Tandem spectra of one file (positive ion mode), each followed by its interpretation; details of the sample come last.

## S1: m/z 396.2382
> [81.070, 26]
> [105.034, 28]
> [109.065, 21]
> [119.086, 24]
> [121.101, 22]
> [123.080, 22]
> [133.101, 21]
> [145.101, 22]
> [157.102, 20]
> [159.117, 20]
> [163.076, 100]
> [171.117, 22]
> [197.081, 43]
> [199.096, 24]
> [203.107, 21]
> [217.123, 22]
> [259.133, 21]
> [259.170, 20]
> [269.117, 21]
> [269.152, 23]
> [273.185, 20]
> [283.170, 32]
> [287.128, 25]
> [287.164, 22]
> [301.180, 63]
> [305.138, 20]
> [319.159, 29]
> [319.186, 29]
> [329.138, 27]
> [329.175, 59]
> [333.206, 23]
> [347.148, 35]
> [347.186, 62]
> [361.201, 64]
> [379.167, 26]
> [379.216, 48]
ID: Likely formula C21H30O6 ([M+NH4]+, ion C21H34NO6+). Confidence 0.97. Observed at 8.9 min.
Peaks: 81.070: C6H9+ | 105.034: C7H5O+ | 109.065: C7H9O+ | 119.086: C9H11+ | 121.101: C9H13+ | 123.080: C8H11O+ | 133.101: C10H13+ | 145.101: C11H13+ | 157.102: C12H13+ | 159.117: C12H15+ | 163.076: C10H11O2+ | 171.117: C13H15+ | 197.081: C10H13O4+ | 199.096: C10H15O4+ | 203.107: C13H15O2+ | 217.123: C14H17O2+ | 259.170: C17H23O2+ | 273.185: C18H25O2+ | 283.170: C19H23O2+ | 287.164: C18H23O3+ | 301.180: C19H25O3+ (C2H9NO3 lost) | 329.175: C20H25O4+ (CH9NO2 lost) | 333.206: C20H29O4+ (CH5NO2 lost) | 347.186: C20H27O5+ (CH7NO lost) | 361.201: C21H29O5+ (H2O + NH3 lost)

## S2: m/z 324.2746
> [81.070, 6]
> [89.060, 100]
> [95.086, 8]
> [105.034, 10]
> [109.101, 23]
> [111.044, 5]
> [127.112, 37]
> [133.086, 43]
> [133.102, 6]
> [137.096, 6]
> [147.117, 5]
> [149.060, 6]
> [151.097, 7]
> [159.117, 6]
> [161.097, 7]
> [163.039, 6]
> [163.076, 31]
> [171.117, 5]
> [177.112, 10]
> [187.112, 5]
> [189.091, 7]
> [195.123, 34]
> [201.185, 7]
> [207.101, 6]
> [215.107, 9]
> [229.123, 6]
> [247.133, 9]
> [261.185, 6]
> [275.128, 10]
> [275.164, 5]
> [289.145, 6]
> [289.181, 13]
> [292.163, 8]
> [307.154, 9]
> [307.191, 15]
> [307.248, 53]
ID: Likely formula C16H34O5 ([M+NH4]+, ion C16H38NO5+). Confidence 0.99. Observed at 8.9 min.
Peaks: 81.070: C6H9+ | 89.060: C4H9O2+ | 95.086: C7H11+ | 109.101: C8H13+ | 111.044: C6H7O2+ | 127.112: C8H15O+ | 133.086: C6H13O3+ | 133.102: C10H13+ | 137.096: C9H13O+ | 147.117: C11H15+ | 151.097: C6H15O4+ | 159.117: C12H15+ | 177.112: C8H17O4+ | 195.123: C8H19O5+ | 307.248: C16H35O5+ (NH3 lost)
Chance of each structure for C16H34O5 [M+NH4]+: 13% CCCCCCCCOCCOCCOCCOCCO | 87% other

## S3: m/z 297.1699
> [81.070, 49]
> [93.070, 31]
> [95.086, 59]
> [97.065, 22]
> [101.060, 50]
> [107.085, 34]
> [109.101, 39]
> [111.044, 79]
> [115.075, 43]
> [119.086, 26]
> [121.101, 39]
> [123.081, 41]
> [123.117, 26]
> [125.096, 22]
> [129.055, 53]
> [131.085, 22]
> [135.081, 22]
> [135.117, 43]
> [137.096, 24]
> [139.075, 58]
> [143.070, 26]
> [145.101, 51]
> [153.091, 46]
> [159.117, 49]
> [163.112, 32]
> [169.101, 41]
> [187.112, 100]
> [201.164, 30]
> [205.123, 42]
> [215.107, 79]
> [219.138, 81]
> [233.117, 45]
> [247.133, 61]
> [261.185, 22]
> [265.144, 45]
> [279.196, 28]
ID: Composition C16H25O5+; not identified further. Confidence 1.00. Observed at 8.9 min.
Peaks: 81.070: C6H9+ | 93.070: C7H9+ | 95.086: C7H11+ | 97.065: C6H9O+ | 101.060: C5H9O2+ | 107.085: C8H11+ | 109.101: C8H13+ | 111.044: C6H7O2+ | 115.075: C6H11O2+ | 119.086: C9H11+ | 121.101: C9H13+ | 123.081: C8H11O+ | 123.117: C9H15+ | 125.096: C8H13O+ | 129.055: C6H9O3+ | 131.085: C10H11+ | 135.081: C9H11O+ | 135.117: C10H15+ | 137.096: C9H13O+ | 139.075: C8H11O2+ | 143.070: C7H11O3+ | 145.101: C11H13+ | 153.091: C9H13O2+ | 159.117: C12H15+ | 163.112: C11H15O+ | 169.101: C13H13+ | 187.112: C13H15O+ | 201.164: C15H21+ (CH4O5 lost) | 205.123: C13H17O2+ (C3H8O3 lost) | 215.107: C14H15O2+ (C2H10O3 lost) | 219.138: C14H19O2+ (C2H6O3 lost) | 233.117: C14H17O3+ (C2H8O2 lost) | 247.133: C15H19O3+ (CH6O2 lost) | 265.144: C15H21O4+ (CH4O lost)

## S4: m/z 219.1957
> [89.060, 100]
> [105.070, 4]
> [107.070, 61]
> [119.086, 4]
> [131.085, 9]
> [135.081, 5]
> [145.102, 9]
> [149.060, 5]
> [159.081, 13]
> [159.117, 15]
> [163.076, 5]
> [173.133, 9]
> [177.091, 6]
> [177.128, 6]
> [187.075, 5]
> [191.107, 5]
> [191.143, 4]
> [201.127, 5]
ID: Likely formula C12H26O3 ([M+H]+, ion C12H27O3+). Confidence 0.96. Observed at 8.8 min.
Peaks: 107.070: C4H11O3+

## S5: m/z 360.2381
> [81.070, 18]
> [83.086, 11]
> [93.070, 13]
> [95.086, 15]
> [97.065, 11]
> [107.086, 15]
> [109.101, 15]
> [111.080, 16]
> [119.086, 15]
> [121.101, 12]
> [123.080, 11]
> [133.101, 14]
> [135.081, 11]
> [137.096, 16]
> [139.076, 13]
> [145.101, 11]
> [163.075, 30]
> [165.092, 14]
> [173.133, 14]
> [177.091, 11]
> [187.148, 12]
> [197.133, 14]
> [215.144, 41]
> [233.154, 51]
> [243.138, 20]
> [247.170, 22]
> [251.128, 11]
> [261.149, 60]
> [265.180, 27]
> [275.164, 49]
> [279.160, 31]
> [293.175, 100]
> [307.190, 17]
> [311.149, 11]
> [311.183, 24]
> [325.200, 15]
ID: Likely formula C18H30O6 ([M+NH4]+, ion C18H34NO6+). Confidence 0.97. Observed at 8.8 min.
Peaks: 81.070: C6H9+ | 83.086: C6H11+ | 93.070: C7H9+ | 95.086: C7H11+ | 97.065: C6H9O+ | 107.086: C8H11+ | 109.101: C8H13+ | 111.080: C7H11O+ | 119.086: C9H11+ | 121.101: C9H13+ | 123.080: C8H11O+ | 133.101: C10H13+ | 135.081: C9H11O+ | 137.096: C9H13O+ | 139.076: C8H11O2+ | 145.101: C11H13+ | 163.075: C10H11O2+ | 165.092: C10H13O2+ | 173.133: C13H17+ | 177.091: C11H13O2+ | 187.148: C14H19+ | 197.133: C15H17+ | 215.144: C15H19O+ | 233.154: C15H21O2+ | 243.138: C16H19O2+ | 247.170: C16H23O2+ | 261.149: C16H21O3+ (C2H13NO3 lost) | 265.180: C16H25O3+ (C2H9NO3 lost) | 275.164: C17H23O3+ (CH11NO3 lost) | 279.160: C16H23O4+ (C2H11NO2 lost) | 293.175: C17H25O4+ (CH9NO2 lost) | 307.190: C18H27O4+ (2 H2O + NH3 lost)

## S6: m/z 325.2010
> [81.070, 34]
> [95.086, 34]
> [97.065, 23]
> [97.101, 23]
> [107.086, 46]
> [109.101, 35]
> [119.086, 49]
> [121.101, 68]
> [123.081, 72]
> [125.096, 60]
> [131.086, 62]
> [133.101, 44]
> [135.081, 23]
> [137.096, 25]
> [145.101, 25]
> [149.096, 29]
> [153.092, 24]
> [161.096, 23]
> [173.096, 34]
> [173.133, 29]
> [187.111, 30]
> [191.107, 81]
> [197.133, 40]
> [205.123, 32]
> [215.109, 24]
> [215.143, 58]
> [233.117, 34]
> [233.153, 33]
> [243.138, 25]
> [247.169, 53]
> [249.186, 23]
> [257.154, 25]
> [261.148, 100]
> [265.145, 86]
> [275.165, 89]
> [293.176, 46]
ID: Composition C18H29O5+; not identified further. Confidence 0.99. Observed at 8.9 min.
Peaks: 81.070: C6H9+ | 95.086: C7H11+ | 97.065: C6H9O+ | 97.101: C7H13+ | 107.086: C8H11+ | 109.101: C8H13+ | 119.086: C9H11+ | 121.101: C9H13+ | 123.081: C8H11O+ | 125.096: C8H13O+ | 131.086: C10H11+ | 133.101: C10H13+ | 135.081: C9H11O+ | 137.096: C9H13O+ | 145.101: C11H13+ | 149.096: C10H13O+ | 153.092: C9H13O2+ | 161.096: C11H13O+ | 173.096: C12H13O+ | 173.133: C13H17+ | 191.107: C12H15O2+ | 197.133: C15H17+ | 205.123: C13H17O2+ | 215.143: C15H19O+ | 233.153: C15H21O2+ (C3H8O3 lost) | 243.138: C16H19O2+ (C2H10O3 lost) | 247.169: C16H23O2+ (C2H6O3 lost) | 249.186: C16H25O2+ (C2H4O3 lost) | 257.154: C17H21O2+ (CH8O3 lost) | 261.148: C16H21O3+ (C2H8O2 lost) | 275.165: C17H23O3+ (CH6O2 lost) | 293.176: C17H25O4+ (CH4O lost)

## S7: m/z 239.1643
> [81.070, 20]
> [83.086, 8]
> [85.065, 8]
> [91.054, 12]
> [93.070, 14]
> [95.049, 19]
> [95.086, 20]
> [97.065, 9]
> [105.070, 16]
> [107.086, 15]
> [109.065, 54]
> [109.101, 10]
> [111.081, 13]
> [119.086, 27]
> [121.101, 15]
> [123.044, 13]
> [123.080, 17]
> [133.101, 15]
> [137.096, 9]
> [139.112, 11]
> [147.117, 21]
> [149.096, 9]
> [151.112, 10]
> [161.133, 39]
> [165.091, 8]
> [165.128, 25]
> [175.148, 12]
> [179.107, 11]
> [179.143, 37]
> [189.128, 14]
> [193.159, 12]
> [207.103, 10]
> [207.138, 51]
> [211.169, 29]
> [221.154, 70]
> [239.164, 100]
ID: Level 3: related to the [M+H]+ ion of Methyl jasmonate, CCC=CCC1C(=O)CCC1CC(=O)OC, with +CH2 (+14.0157 Da). Formula C14H22O3, [M+H]+. The scaffold is a hypothesis. Observed at 8.9 min.
Peaks: 81.070: C6H9+ | 83.086: C6H11+ | 85.065: C5H9O+ | 91.054: C7H7+ | 93.070: C7H9+ | 95.049: C6H7O+ | 95.086: C7H11+ | 97.065: C6H9O+ | 105.070: C8H9+ | 107.086: C8H11+ | 109.065: C7H9O+ | 109.101: C8H13+ | 111.081: C7H11O+ | 119.086: C9H11+ | 121.101: C9H13+ | 123.080: C8H11O+ | 133.101: C10H13+ | 137.096: C9H13O+ | 147.117: C11H15+ (C3H8O3 lost) | 149.096: C10H13O+ (C4H10O2 lost) | 151.112: C10H15O+ (C4H8O2 lost) | 161.133: C12H17+ (C2H6O3 lost) | 165.091: C10H13O2+ (C4H10O lost) | 165.128: C11H17O+ (C3H6O2 lost) | 175.148: C13H19+ (CH2O2 + H2O lost) | 179.107: C11H15O2+ (C3H8O lost) | 179.143: C12H19O+ (C2H4O2 lost) | 189.128: C13H17O+ (CH6O2 lost) | 207.138: C13H19O2+ (CH4O lost) | 221.154: C14H21O2+ (H2O lost) | 239.164: C14H23O3+ (precursor)

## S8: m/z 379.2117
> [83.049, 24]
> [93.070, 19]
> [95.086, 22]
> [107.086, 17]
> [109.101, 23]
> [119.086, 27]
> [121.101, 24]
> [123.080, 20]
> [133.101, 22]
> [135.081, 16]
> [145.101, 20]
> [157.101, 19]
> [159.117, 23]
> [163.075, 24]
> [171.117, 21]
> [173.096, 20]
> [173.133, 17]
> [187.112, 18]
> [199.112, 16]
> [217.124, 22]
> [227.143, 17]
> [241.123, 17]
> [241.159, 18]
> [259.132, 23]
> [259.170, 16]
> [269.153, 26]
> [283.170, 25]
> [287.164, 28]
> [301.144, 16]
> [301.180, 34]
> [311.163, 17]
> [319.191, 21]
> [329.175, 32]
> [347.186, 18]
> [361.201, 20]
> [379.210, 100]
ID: Composition C21H31O6+; not identified further. Confidence 1.00. Observed at 8.9 min.
Peaks: 83.049: C5H7O+ | 93.070: C7H9+ | 95.086: C7H11+ | 107.086: C8H11+ | 109.101: C8H13+ | 119.086: C9H11+ | 121.101: C9H13+ | 123.080: C8H11O+ | 133.101: C10H13+ | 135.081: C9H11O+ | 145.101: C11H13+ | 157.101: C12H13+ | 159.117: C12H15+ | 163.075: C10H11O2+ | 171.117: C13H15+ | 173.096: C12H13O+ | 173.133: C13H17+ | 187.112: C13H15O+ | 199.112: C14H15O+ | 227.143: C16H19O+ | 241.159: C17H21O+ | 259.170: C17H23O2+ | 269.153: C18H21O2+ | 283.170: C19H23O2+ (C2H8O4 lost) | 287.164: C18H23O3+ (C3H8O3 lost) | 301.144: C18H21O4+ (C3H10O2 lost) | 301.180: C19H25O3+ (C2H6O3 lost) | 319.191: C19H27O4+ (C2H4O2 lost) | 329.175: C20H25O4+ (CH6O2 lost) | 347.186: C20H27O5+ (CH4O lost) | 361.201: C21H29O5+ (H2O lost) | 379.210: C21H31O6+ (precursor)

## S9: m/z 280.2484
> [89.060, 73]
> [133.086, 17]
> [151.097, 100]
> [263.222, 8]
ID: Likely formula C14H30O4 ([M+NH4]+, ion C14H34NO4+). Class: Organooxygen compounds. Confidence 0.99. Observed at 8.9 min.
Peaks: 151.097: C6H15O4+ | 263.222: C14H31O4+ (NH3 lost)
Chance of each structure for C14H30O4 [M+NH4]+: 43% 2-[2-(2-octoxyethoxy)ethoxy]ethanol, CCCCCCCCOCCOCCOCCO | 57% other

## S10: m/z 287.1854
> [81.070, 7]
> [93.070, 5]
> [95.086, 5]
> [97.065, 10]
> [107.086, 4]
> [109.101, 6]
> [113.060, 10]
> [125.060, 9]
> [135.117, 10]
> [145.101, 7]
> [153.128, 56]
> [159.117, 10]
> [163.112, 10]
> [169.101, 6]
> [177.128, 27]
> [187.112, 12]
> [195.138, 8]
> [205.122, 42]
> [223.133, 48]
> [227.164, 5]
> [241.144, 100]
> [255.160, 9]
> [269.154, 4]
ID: Likely formula C15H26O5 ([M+H]+, ion C15H27O5+). Confidence 0.99. Observed at 8.9 min.
Peaks: 81.070: C6H9+ | 93.070: C7H9+ | 95.086: C7H11+ | 97.065: C6H9O+ | 107.086: C8H11+ | 109.101: C8H13+ | 113.060: C6H9O2+ | 125.060: C7H9O2+ | 135.117: C10H15+ | 145.101: C11H13+ | 153.128: C10H17O+ | 159.117: C12H15+ | 169.101: C13H13+ | 177.128: C12H17O+ | 187.112: C13H15O+ | 195.138: C12H19O2+ (C3H8O3 lost) | 205.122: C13H17O2+ (C2H10O3 lost) | 223.133: C13H19O3+ (C2H8O2 lost) | 227.164: C13H23O3+ (C2H4O2 lost) | 241.144: C13H21O4+ (C2H6O lost) | 255.160: C14H23O4+ (CH4O lost)

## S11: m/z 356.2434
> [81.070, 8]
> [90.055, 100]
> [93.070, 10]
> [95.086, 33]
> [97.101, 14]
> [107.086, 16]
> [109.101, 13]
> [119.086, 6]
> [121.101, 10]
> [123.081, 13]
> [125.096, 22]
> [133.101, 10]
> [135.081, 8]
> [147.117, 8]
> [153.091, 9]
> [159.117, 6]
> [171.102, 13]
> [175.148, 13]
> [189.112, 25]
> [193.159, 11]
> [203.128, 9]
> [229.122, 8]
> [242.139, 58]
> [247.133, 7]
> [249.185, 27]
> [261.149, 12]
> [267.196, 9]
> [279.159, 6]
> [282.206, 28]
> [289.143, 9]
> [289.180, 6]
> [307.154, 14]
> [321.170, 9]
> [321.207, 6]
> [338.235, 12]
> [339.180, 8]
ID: Composition C19H34NO5+; not identified further. Confidence 1.00. Observed at 8.8 min.
Peaks: 81.070: C6H9+ | 90.055: C3H8NO2+ | 93.070: C7H9+ | 95.086: C7H11+ | 97.101: C7H13+ | 107.086: C8H11+ | 109.101: C8H13+ | 119.086: C9H11+ | 121.101: C9H13+ | 123.081: C8H11O+ | 125.096: C8H13O+ | 133.101: C10H13+ | 135.081: C9H11O+ | 147.117: C11H15+ | 153.091: C9H13O2+ | 159.117: C12H15+ | 171.102: C9H15O3+ | 175.148: C13H19+ | 189.112: C9H17O4+ | 193.159: C13H21O+ | 203.128: C10H19O4+ | 242.139: C12H20NO4+ | 249.185: C16H25O2+ | 261.149: C16H21O3+ (C3H13NO2 lost) | 267.196: C16H27O3+ (C3H7NO2 lost) | 279.159: C16H23O4+ (C3H11NO lost) | 282.206: C16H28NO3+ (C3H6O2 lost) | 289.180: C18H25O3+ (CH9NO2 lost) | 321.207: C19H29O4+ (H2O + NH3 lost)

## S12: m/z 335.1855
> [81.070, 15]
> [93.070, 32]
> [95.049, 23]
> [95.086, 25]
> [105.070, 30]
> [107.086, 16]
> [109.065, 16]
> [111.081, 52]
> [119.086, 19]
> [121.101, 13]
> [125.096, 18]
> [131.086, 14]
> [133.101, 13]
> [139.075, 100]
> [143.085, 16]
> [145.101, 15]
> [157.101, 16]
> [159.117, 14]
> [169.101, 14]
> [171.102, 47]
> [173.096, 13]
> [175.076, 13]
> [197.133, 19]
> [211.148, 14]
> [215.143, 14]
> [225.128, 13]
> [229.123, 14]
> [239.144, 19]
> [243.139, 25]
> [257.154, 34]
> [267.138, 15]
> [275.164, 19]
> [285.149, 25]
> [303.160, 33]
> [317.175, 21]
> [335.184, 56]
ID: Composition C19H27O5+; not identified further. Confidence 1.00. Observed at 8.8 min.
Peaks: 81.070: C6H9+ | 93.070: C7H9+ | 95.049: C6H7O+ | 95.086: C7H11+ | 105.070: C8H9+ | 107.086: C8H11+ | 109.065: C7H9O+ | 111.081: C7H11O+ | 119.086: C9H11+ | 121.101: C9H13+ | 125.096: C8H13O+ | 131.086: C10H11+ | 133.101: C10H13+ | 139.075: C8H11O2+ | 143.085: C11H11+ | 145.101: C11H13+ | 157.101: C12H13+ | 159.117: C12H15+ | 169.101: C13H13+ | 171.102: C9H15O3+ | 173.096: C12H13O+ | 175.076: C11H11O2+ | 197.133: C15H17+ | 211.148: C16H19+ | 215.143: C15H19O+ | 225.128: C16H17O+ | 229.123: C15H17O2+ | 239.144: C17H19O+ (C2H8O4 lost) | 243.139: C16H19O2+ (C3H8O3 lost) | 257.154: C17H21O2+ (C2H6O3 lost) | 267.138: C18H19O2+ (CH8O3 lost) | 275.164: C17H23O3+ (C2H4O2 lost) | 285.149: C18H21O3+ (CH6O2 lost) | 303.160: C18H23O4+ (CH4O lost) | 317.175: C19H25O4+ (H2O lost) | 335.184: C19H27O5+ (precursor)

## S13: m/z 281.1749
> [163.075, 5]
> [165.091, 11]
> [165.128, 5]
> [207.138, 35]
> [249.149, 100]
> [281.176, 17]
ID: Composition C16H25O4+; not identified further. Confidence 1.00. Observed at 9.0 min.
Peaks: 163.075: C10H11O2+ | 165.091: C10H13O2+ | 165.128: C11H17O+ | 207.138: C13H19O2+ (C3H6O2 lost) | 249.149: C15H21O3+ (CH4O lost) | 281.176: C16H25O4+ (precursor)

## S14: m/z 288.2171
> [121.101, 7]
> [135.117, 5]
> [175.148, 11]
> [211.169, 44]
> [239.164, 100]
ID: Composition C15H30NO4+; not identified further. Confidence 1.00. Observed at 8.7 min.
Peaks: 121.101: C9H13+ | 135.117: C10H15+ | 175.148: C13H19+ | 211.169: C13H23O2+ (C2H7NO2 lost) | 239.164: C14H23O3+ (CH7NO lost)

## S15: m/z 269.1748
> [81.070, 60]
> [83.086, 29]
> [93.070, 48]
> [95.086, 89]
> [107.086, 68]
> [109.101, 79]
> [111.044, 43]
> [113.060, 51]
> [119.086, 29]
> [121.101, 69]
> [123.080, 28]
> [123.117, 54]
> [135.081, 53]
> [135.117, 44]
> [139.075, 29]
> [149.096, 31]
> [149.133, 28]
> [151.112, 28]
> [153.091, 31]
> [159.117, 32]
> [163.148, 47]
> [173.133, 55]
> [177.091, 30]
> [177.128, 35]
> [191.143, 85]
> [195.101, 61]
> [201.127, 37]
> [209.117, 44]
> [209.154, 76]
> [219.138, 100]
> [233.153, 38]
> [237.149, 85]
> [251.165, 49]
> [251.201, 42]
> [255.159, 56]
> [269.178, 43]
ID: Composition C15H25O4+; not identified further. Confidence 0.99. Observed at 8.9 min.
Peaks: 81.070: C6H9+ | 83.086: C6H11+ | 93.070: C7H9+ | 95.086: C7H11+ | 107.086: C8H11+ | 109.101: C8H13+ | 111.044: C6H7O2+ | 113.060: C6H9O2+ | 119.086: C9H11+ | 121.101: C9H13+ | 123.080: C8H11O+ | 123.117: C9H15+ | 135.081: C9H11O+ | 135.117: C10H15+ | 139.075: C8H11O2+ | 149.096: C10H13O+ | 149.133: C11H17+ | 151.112: C10H15O+ | 153.091: C9H13O2+ | 159.117: C12H15+ | 163.148: C12H19+ | 173.133: C13H17+ (C2H8O4 lost) | 177.128: C12H17O+ (C3H8O3 lost) | 191.143: C13H19O+ (C2H6O3 lost) | 195.101: C11H15O3+ (C4H10O lost) | 201.127: C14H17O+ (CH8O3 lost) | 209.117: C12H17O3+ (C3H8O lost) | 209.154: C13H21O2+ (C2H4O2 lost) | 219.138: C14H19O2+ (CH6O2 lost) | 233.153: C15H21O2+ (2 H2O lost) | 237.149: C14H21O3+ (CH4O lost) | 251.165: C15H23O3+ (H2O lost) | 255.159: C14H23O4+ (CH2 lost) | 269.178: C15H25O4+ (precursor)

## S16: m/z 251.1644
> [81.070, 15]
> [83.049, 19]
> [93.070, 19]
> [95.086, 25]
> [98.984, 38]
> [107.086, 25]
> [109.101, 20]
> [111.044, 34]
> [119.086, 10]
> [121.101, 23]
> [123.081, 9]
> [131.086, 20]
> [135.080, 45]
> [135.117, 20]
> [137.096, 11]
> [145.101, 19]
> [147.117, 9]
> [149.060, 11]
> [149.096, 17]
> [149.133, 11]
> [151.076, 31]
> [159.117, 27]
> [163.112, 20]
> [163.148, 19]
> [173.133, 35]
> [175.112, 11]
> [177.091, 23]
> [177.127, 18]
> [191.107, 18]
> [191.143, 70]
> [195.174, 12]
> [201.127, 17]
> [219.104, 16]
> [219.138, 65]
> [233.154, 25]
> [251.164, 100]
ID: Composition C15H23O3+; not identified further. Confidence 1.00. Observed at 8.8 min.
Peaks: 81.070: C6H9+ | 83.049: C5H7O+ | 93.070: C7H9+ | 95.086: C7H11+ | 107.086: C8H11+ | 109.101: C8H13+ | 111.044: C6H7O2+ | 119.086: C9H11+ | 121.101: C9H13+ | 123.081: C8H11O+ | 131.086: C10H11+ | 135.080: C9H11O+ | 135.117: C10H15+ | 137.096: C9H13O+ | 145.101: C11H13+ | 147.117: C11H15+ | 149.060: C9H9O2+ | 149.096: C10H13O+ | 149.133: C11H17+ | 151.076: C9H11O2+ | 159.117: C12H15+ (C3H8O3 lost) | 163.112: C11H15O+ (C4H8O2 lost) | 163.148: C12H19+ (C3H4O3 lost) | 173.133: C13H17+ (C2H6O3 lost) | 175.112: C12H15O+ (C3H8O2 lost) | 177.091: C11H13O2+ (C4H10O lost) | 177.127: C12H17O+ (C3H6O2 lost) | 191.107: C12H15O2+ (C3H8O lost) | 191.143: C13H19O+ (C2H4O2 lost) | 195.174: C13H23O+ (C2O2 lost) | 201.127: C14H17O+ (CH6O2 lost) | 219.138: C14H19O2+ (CH4O lost) | 233.154: C15H21O2+ (H2O lost) | 251.164: C15H23O3+ (precursor)

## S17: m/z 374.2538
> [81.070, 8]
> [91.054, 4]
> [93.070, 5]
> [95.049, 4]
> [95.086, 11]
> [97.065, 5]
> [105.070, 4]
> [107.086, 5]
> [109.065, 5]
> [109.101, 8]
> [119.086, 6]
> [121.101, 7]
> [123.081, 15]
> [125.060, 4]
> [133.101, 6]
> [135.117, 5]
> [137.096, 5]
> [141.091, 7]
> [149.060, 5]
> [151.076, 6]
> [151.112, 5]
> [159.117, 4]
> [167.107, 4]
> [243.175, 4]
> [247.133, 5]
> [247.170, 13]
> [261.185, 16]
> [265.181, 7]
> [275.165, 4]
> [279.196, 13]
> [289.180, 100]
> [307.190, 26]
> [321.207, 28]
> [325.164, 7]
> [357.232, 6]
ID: Likely formula C19H32O6 ([M+NH4]+, ion C19H36NO6+). Confidence 0.99. Observed at 8.9 min.
Peaks: 81.070: C6H9+ | 91.054: C7H7+ | 93.070: C7H9+ | 95.049: C6H7O+ | 95.086: C7H11+ | 97.065: C6H9O+ | 105.070: C8H9+ | 107.086: C8H11+ | 109.065: C7H9O+ | 109.101: C8H13+ | 119.086: C9H11+ | 121.101: C9H13+ | 123.081: C8H11O+ | 125.060: C7H9O2+ | 133.101: C10H13+ | 135.117: C10H15+ | 137.096: C9H13O+ | 141.091: C8H13O2+ | 149.060: C9H9O2+ | 151.076: C9H11O2+ | 151.112: C10H15O+ | 159.117: C12H15+ | 167.107: C10H15O2+ | 243.175: C17H23O+ | 247.170: C16H23O2+ | 261.185: C17H25O2+ | 265.181: C16H25O3+ | 275.165: C17H23O3+ (C2H13NO3 lost) | 279.196: C17H27O3+ (C2H9NO3 lost) | 289.180: C18H25O3+ (CH11NO3 lost) | 307.190: C18H27O4+ (CH9NO2 lost) | 321.207: C19H29O4+ (2 H2O + NH3 lost)

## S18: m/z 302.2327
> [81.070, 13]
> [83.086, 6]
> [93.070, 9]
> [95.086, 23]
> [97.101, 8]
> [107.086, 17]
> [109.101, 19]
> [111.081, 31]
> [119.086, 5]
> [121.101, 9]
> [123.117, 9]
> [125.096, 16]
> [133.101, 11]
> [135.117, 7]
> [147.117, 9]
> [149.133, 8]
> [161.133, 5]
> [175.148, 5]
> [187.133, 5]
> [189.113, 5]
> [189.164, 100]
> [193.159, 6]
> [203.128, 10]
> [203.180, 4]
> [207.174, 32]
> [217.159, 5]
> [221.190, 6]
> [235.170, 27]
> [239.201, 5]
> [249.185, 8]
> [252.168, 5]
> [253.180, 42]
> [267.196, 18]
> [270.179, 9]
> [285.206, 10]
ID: Composition C16H32NO4+; not identified further. Confidence 1.00. Observed at 8.9 min.
Peaks: 81.070: C6H9+ | 83.086: C6H11+ | 93.070: C7H9+ | 95.086: C7H11+ | 97.101: C7H13+ | 107.086: C8H11+ | 109.101: C8H13+ | 111.081: C7H11O+ | 119.086: C9H11+ | 121.101: C9H13+ | 123.117: C9H15+ | 125.096: C8H13O+ | 133.101: C10H13+ | 135.117: C10H15+ | 147.117: C11H15+ | 149.133: C11H17+ | 161.133: C12H17+ | 175.148: C13H19+ | 187.133: C10H19O3+ | 189.113: C9H17O4+ | 189.164: C14H21+ | 193.159: C13H21O+ | 203.128: C10H19O4+ (C6H13N lost) | 203.180: C15H23+ (CH9NO4 lost) | 207.174: C14H23O+ (C2H9NO3 lost) | 217.159: C15H21O+ (CH11NO3 lost) | 221.190: C15H25O+ (CH7NO3 lost) | 235.170: C15H23O2+ (CH9NO2 lost) | 239.201: C15H27O2+ (CH5NO2 lost) | 249.185: C16H25O2+ (2 H2O + NH3 lost) | 253.180: C15H25O3+ (CH7NO lost) | 267.196: C16H27O3+ (H2O + NH3 lost) | 285.206: C16H29O4+ (NH3 lost)

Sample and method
Acquired on: Q Exactive
Preparation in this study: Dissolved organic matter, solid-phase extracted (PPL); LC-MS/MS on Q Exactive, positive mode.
Method: Q Exactive, positive mode, MS2
Material: dissolved organic matter
Dataset: DOM Interlab-LCMS Lab1
